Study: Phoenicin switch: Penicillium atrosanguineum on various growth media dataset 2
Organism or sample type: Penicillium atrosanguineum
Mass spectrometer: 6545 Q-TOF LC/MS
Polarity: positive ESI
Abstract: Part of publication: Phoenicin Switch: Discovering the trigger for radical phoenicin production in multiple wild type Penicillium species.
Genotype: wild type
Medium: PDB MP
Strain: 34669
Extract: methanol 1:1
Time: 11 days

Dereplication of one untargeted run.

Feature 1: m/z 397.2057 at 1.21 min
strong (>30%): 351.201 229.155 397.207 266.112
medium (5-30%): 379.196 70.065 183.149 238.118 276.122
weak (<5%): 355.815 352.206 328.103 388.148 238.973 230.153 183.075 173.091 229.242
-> C18H29N4O6+; most likely C18H28N4O6 as [M+H]+. No structure assigned. Likely class: Polypeptides. (p = 0.92).
Candidates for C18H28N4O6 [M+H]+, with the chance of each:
CCC(C)C(NC(=O)C1CCCN1C(=O)CNC(=O)C1CCC(=O)N1)C(=O)O (in silico) (0.18)
CC(C)CC(NC(=O)C1CCCN1C(=O)CNC(=O)C1CCC(=O)N1)C(=O)O (in silico) (0.05)
something else (0.77)
Assigned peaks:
397.207 = C18H29N4O6+ (precursor)
379.196 = C18H27N4O5+ loss of H2O
351.201 = C17H27N4O4+ loss of CH2O2
276.122 = C15H18NO4+
266.112 = C12H16N3O4+
238.118 = C11H16N3O3+
229.155 = C11H21N2O3+
183.149 = C10H19N2O+
70.065 = C4H8N+

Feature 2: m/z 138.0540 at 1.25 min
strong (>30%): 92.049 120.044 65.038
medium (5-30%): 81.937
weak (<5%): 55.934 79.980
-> Ion formula C7H8NO2+; adduct and structure open. (p = 1.00).
Assigned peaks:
120.044 = C7H6NO+ loss of H2O
92.049 = C6H6N+ loss of CH2O2
65.038 = C5H5+ loss of C2H3NO2

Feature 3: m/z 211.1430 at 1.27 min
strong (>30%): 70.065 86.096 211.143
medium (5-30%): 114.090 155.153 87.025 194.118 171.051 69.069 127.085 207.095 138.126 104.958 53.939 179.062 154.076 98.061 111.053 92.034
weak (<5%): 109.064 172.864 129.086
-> Tentative: Cyclo(proline-leucine) (C11H18N2O2, [M+H]+), CC(C)CC1N=C(O)C2CCCN2C1=O, or a close isomer.
Assigned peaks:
211.143 = C11H19N2O2+ (precursor)
194.118 = C11H16NO2+ loss of NH3
155.153 = C9H19N2+ loss of C2O2
138.126 = C9H16N+ loss of C2H3NO2
127.085 = C6H11N2O+ loss of C5H8O
114.090 = C6H12NO+ loss of C5H7NO
98.061 = C5H8NO+
86.096 = C5H12N+
70.065 = C4H8N+

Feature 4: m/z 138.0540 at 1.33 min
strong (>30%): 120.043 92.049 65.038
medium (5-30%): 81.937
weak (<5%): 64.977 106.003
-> Ion formula C7H8NO2+; adduct and structure open. Likely class: Benzene and substituted derivatives. (p = 1.00).
Assigned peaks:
120.043 = C7H6NO+ loss of H2O
92.049 = C6H6N+ loss of CH2O2
65.038 = C5H5+ loss of C2H3NO2

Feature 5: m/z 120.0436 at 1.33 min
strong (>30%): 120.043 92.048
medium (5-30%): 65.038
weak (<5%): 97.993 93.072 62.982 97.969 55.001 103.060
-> [M+H-H2O]+ of C7H7NO2: 2-Aminobenzoic acid, Nc1ccccc1C(=O)O. (p = 0.92).
Candidates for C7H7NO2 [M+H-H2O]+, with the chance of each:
2-Aminobenzoic acid, Nc1ccccc1C(=O)O (0.92)
something else (0.08)
Assigned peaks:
120.043 = C7H6NO+ (precursor)
92.048 = C6H6N+ loss of CO
65.038 = C5H5+ loss of C2HNO

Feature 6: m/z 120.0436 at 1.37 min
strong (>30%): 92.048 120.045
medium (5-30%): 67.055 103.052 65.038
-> [M+H-H2O]+ of C7H7NO2: 2-Aminobenzoic acid, Nc1ccccc1C(=O)O. (p = 0.90).
Candidates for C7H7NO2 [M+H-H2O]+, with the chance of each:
2-Aminobenzoic acid, Nc1ccccc1C(=O)O (0.90)
something else (0.10)
Assigned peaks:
120.045 = C7H6NO+ (precursor)
92.048 = C6H6N+ loss of CO
65.038 = C5H5+ loss of C2HNO

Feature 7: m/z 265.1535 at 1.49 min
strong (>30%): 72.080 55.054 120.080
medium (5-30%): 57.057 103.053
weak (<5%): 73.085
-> [M+H]+ of Valylphenylalanine (C14H20N2O3); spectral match. CC(C)C(N)C(=O)NC(Cc1ccccc1)C(=O)O. Class: Organic acids and derivatives / Carboxylic acids and derivatives.
Assigned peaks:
120.080 = C8H10N+ phenylalanine immonium
103.053 = C8H7+
72.080 = C4H10N+ valine immonium
55.054 = C4H7+

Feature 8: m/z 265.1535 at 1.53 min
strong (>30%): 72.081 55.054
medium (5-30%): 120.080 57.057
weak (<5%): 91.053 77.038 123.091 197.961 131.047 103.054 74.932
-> Level 2: Valylphenylalanine | C14H20N2O3 | [M+H]+ | CC(C)C(N)C(=O)NC(Cc1ccccc1)C(=O)O.
Assigned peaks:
120.080 = C8H10N+ phenylalanine immonium
103.054 = C8H7+
72.081 = C4H10N+ valine immonium
55.054 = C4H7+

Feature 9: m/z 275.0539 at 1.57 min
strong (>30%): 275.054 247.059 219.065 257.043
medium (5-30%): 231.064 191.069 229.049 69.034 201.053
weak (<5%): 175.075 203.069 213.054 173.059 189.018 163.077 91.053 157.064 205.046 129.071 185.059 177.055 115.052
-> C14H11O6+; most likely C14H10O6 as [M+H]+. No structure assigned. (p = 0.71).
Candidates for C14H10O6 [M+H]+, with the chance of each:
3,4,8,9-tetrahydroxy-1-methylbenzo[c]chromen-6-one, Cc1cc(O)c(O)c2oc(=O)c3cc(O)c(O)cc3c12 (0.06)
3,4,9,10-tetrahydroxy-8-methylbenzo[c]chromen-6-one, Cc1cc2c(=O)oc3c(O)c(O)ccc3c2c(O)c1O (0.04)
1,2,3-trihydroxy-6-methoxyxanthen-9-one, COc1ccc2c(=O)c3c(O)c(O)c(O)cc3oc2c1 (0.04)
something else (0.86)
Assigned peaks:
275.054 = C14H11O6+ (precursor)
257.043 = C14H9O5+ loss of H2O
247.059 = C13H11O5+ loss of CO
231.064 = C13H11O4+ loss of CO2
229.049 = C13H9O4+ loss of CH2O2
219.065 = C12H11O4+ loss of C2O2
213.054 = C13H9O3+ loss of CH2O3
203.069 = C12H11O3+ loss of C2O3
201.053 = C12H9O3+ loss of C2H2O3
191.069 = C11H11O3+ loss of C3O3
175.075 = C11H11O2+ loss of C3O4
173.059 = C11H9O2+
91.053 = C7H7+
69.034 = C4H5O+

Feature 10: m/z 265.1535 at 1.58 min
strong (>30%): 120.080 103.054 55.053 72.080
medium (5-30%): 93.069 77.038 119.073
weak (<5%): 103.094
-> [M+H]+ of C14H20N2O3. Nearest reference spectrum Valylphenylalanine, CC(C)C(N)C(=O)NC(Cc1ccccc1)C(=O)O; the fit is partial, so an isomer is as likely.
Assigned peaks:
120.080 = C8H10N+
103.054 = C8H7+
93.069 = C7H9+
77.038 = C6H5+
72.080 = C4H10N+
55.053 = C4H7+

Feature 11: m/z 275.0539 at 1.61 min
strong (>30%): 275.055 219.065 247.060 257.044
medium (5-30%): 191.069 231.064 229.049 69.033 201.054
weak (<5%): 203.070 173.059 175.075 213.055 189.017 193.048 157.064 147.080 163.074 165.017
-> C14H11O6+; most likely C14H10O6 as [M+H]+. No structure assigned. (p = 0.71).
Candidates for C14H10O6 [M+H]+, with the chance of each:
3,4,8,9-tetrahydroxy-1-methylbenzo[c]chromen-6-one, Cc1cc(O)c(O)c2oc(=O)c3cc(O)c(O)cc3c12 (0.06)
3,4,9,10-tetrahydroxy-8-methylbenzo[c]chromen-6-one, Cc1cc2c(=O)oc3c(O)c(O)ccc3c2c(O)c1O (0.04)
1,2,3-trihydroxy-6-methoxyxanthen-9-one, COc1ccc2c(=O)c3c(O)c(O)c(O)cc3oc2c1 (0.04)
something else (0.86)
Assigned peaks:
275.055 = C14H11O6+ (precursor)
257.044 = C14H9O5+ loss of H2O
247.060 = C13H11O5+ loss of CO
231.064 = C13H11O4+ loss of CO2
229.049 = C13H9O4+ loss of CH2O2
219.065 = C12H11O4+ loss of C2O2
213.055 = C13H9O3+ loss of CH2O3
203.070 = C12H11O3+ loss of C2O3
201.054 = C12H9O3+ loss of C2H2O3
191.069 = C11H11O3+ loss of C3O3
175.075 = C11H11O2+ loss of C3O4
173.059 = C11H9O2+
69.033 = C4H5O+

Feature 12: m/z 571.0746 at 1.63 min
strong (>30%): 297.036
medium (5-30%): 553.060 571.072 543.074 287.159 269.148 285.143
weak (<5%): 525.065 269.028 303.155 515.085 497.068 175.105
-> No confident match or formula.

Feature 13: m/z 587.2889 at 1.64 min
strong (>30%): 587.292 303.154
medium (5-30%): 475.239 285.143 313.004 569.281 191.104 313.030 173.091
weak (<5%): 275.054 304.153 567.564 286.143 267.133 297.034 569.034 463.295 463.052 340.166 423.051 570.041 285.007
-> C26H43N4O11+; most likely C26H42N4O11 as [M+H]+. No structure assigned. (p = 0.90).
Candidates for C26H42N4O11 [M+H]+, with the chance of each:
CC(=O)NC(CCCN(O)C(=O)C=C(C)CCOC(=O)C(CCCN(O)C(=O)C=C(C)CCO)NC(C)=O)C(=O)O (in silico) (0.21)
something else (0.79)
Assigned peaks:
587.292 = C26H43N4O11+ (precursor)
569.281 = C26H41N4O10+ loss of H2O
313.004 = C9H5N4O9+
286.143 = C17H20NO3+
267.133 = C13H19N2O4+
191.104 = C7H15N2O4+
173.091 = C7H13N2O3+

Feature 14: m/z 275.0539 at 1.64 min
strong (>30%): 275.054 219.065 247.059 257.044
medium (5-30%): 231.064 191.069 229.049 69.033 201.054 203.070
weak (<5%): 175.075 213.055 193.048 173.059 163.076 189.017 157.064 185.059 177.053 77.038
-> Tentative composition C14H11O6+. (p = 0.80).
Assigned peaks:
275.054 = C14H11O6+ (precursor)
257.044 = C14H9O5+ loss of H2O
247.059 = C13H11O5+ loss of CO
231.064 = C13H11O4+ loss of CO2
229.049 = C13H9O4+ loss of CH2O2
219.065 = C12H11O4+ loss of C2O2
213.055 = C13H9O3+ loss of CH2O3
203.070 = C12H11O3+ loss of C2O3
201.054 = C12H9O3+ loss of C2H2O3
193.048 = C10H9O4+ loss of C4H2O2
191.069 = C11H11O3+ loss of C3O3
175.075 = C11H11O2+ loss of C3O4
173.059 = C11H9O2+
69.033 = C4H5O+

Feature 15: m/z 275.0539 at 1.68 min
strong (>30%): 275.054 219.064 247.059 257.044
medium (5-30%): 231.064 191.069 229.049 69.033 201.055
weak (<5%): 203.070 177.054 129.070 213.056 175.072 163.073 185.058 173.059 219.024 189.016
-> C14H11O6+; most likely C14H10O6 as [M+H]+. No structure assigned. (p = 0.71).
Candidates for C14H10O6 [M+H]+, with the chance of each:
3,4,8,9-tetrahydroxy-1-methylbenzo[c]chromen-6-one, Cc1cc(O)c(O)c2oc(=O)c3cc(O)c(O)cc3c12 (0.06)
3,4,9,10-tetrahydroxy-8-methylbenzo[c]chromen-6-one, Cc1cc2c(=O)oc3c(O)c(O)ccc3c2c(O)c1O (0.04)
1,2,3-trihydroxy-6-methoxyxanthen-9-one, COc1ccc2c(=O)c3c(O)c(O)c(O)cc3oc2c1 (0.04)
something else (0.86)
Assigned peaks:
275.054 = C14H11O6+ (precursor)
257.044 = C14H9O5+ loss of H2O
247.059 = C13H11O5+ loss of CO
231.064 = C13H11O4+ loss of CO2
229.049 = C13H9O4+ loss of CH2O2
219.064 = C12H11O4+ loss of C2O2
213.056 = C13H9O3+ loss of CH2O3
203.070 = C12H11O3+ loss of C2O3
201.055 = C12H9O3+ loss of C2H2O3
191.069 = C11H11O3+ loss of C3O3
177.054 = C10H9O3+ loss of C4H2O3
129.070 = C10H9+
69.033 = C4H5O+

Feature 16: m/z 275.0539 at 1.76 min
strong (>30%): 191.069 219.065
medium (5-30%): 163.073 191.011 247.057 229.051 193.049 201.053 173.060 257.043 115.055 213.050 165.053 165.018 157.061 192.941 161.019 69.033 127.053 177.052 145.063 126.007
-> C14H11O6+; most likely C14H10O6 as [M+H]+. No structure assigned. (p = 0.70).
Assigned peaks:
257.043 = C14H9O5+ loss of H2O
247.057 = C13H11O5+ loss of CO
229.051 = C13H9O4+ loss of CH2O2
219.065 = C12H11O4+ loss of C2O2
201.053 = C12H9O3+ loss of C2H2O3
193.049 = C10H9O4+ loss of C4H2O2
191.069 = C11H11O3+ loss of C3O3
173.060 = C11H9O2+
165.018 = C8H5O4+
145.063 = C10H9O+
127.053 = C10H7+
115.055 = C9H7+
69.033 = C4H5O+

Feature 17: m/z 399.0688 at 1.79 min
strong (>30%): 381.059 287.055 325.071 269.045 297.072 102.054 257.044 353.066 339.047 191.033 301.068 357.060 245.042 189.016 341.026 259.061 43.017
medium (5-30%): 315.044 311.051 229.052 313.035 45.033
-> C20H15O9+; most likely C20H14O9 as [M+H]+. No structure assigned. (p = 0.93).
Assigned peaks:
381.059 = C20H13O8+ loss of H2O
357.060 = C18H13O8+ loss of C2H2O
353.066 = C19H13O7+ loss of CH2O2
341.026 = C17H9O8+ loss of C3H6O
339.047 = C18H11O7+ loss of C2H4O2
325.071 = C18H13O6+ loss of C2H2O3
313.035 = C16H9O7+ loss of C4H6O2
311.051 = C17H11O6+ loss of C3H4O3
301.068 = C16H13O6+ loss of C4H2O3
297.072 = C17H13O5+
287.055 = C15H11O6+
269.045 = C15H9O5+
259.061 = C14H11O5+
257.044 = C14H9O5+
245.042 = C13H9O5+
191.033 = C10H7O4+
45.033 = C2H5O+
43.017 = C2H3O+

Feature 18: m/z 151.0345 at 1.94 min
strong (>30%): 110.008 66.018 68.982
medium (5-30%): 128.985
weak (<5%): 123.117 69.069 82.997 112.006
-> Not annotated.

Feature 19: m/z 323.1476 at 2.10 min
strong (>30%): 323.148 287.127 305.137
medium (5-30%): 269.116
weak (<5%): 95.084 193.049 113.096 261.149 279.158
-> C17H23O6+; most likely C17H22O6 as [M+H]+. No structure assigned. (p = 0.87).
Assigned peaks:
323.148 = C17H23O6+ (precursor)
305.137 = C17H21O5+ loss of H2O
287.127 = C17H19O4+ loss of 2 H2O
269.116 = C17H17O3+ loss of 3 H2O

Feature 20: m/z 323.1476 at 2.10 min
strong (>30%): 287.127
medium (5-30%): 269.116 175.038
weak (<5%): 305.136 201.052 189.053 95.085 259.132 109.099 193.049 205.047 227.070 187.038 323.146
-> C17H23O6+; most likely C17H22O6 as [M+H]+. No structure assigned. (p = 0.93).
Assigned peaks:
323.146 = C17H23O6+ (precursor)
305.136 = C17H21O5+ loss of H2O
287.127 = C17H19O4+ loss of 2 H2O
269.116 = C17H17O3+ loss of 3 H2O
175.038 = C10H7O3+
